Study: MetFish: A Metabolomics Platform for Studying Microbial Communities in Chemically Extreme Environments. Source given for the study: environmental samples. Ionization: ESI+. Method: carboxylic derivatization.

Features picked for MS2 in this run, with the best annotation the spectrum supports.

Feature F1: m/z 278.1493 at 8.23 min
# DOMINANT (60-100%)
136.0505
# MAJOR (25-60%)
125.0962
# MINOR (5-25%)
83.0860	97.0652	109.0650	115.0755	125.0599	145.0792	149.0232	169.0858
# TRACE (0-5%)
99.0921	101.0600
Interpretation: Formula C14H19N3O3 ([M+H]+), rings plus double bonds: 7. No structure assigned.
Annotated peaks: 83.0860 = C6H11+ | 97.0652 = C6H9O+ | 99.0921 = C5H11N2+ | 101.0600 = C5H9O2+ | 109.0650 = C7H9O+ | 115.0755 = C6H11O2+ | 125.0599 = C7H9O2+ | 125.0962 = C8H13O+ | 136.0505 = C6H6N3O+ | 149.0232 = C8H5O3+ | 169.0858 = C9H13O3+

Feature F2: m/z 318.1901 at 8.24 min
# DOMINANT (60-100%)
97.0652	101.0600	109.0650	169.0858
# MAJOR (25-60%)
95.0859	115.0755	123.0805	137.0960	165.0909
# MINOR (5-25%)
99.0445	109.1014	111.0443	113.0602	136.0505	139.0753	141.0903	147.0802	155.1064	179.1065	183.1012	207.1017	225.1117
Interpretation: C15H28NO6+; most likely C15H24O6 as [M+NH4]+. No structure assigned.
Annotated peaks: 95.0859 = C7H11+ | 97.0652 = C6H9O+ | 99.0445 = C5H7O2+ | 101.0600 = C5H9O2+ | 109.0650 = C7H9O+ | 109.1014 = C8H13+ | 111.0443 = C6H7O2+ | 113.0602 = C6H9O2+ | 115.0755 = C6H11O2+ | 123.0805 = C8H11O+ | 137.0960 = C9H13O+ | 139.0753 = C8H11O2+ | 141.0903 = C8H13O2+ | 147.0802 = C10H11O+ | 155.1064 = C9H15O2+ | 165.0909 = C10H13O2+ | 169.0858 = C9H13O3+ | 183.1012 = C10H15O3+ | 207.1017 = C12H15O3+ | 225.1117 = C12H17O4+ (C3H11NO2 lost)

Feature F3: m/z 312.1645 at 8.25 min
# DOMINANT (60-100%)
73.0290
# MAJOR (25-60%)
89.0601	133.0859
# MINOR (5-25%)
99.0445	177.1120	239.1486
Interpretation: C12H26NO8+; most likely C12H22O8 as [M+NH4]+. No structure assigned. Likely class: Carboxylic acids and derivatives.
Chance of each structure for C12H22O8 [M+NH4]+: O=COCCOCCOCCOCCOCCOC=O (in silico), p=18% | something else, p=82%
Annotated peaks: 73.0290 = C3H5O2+ | 89.0601 = C4H9O2+ | 99.0445 = C5H7O2+ | 133.0859 = C6H13O3+ | 177.1120 = C8H17O4+ | 239.1486 = C10H23O6+ (C2H3NO2 lost)
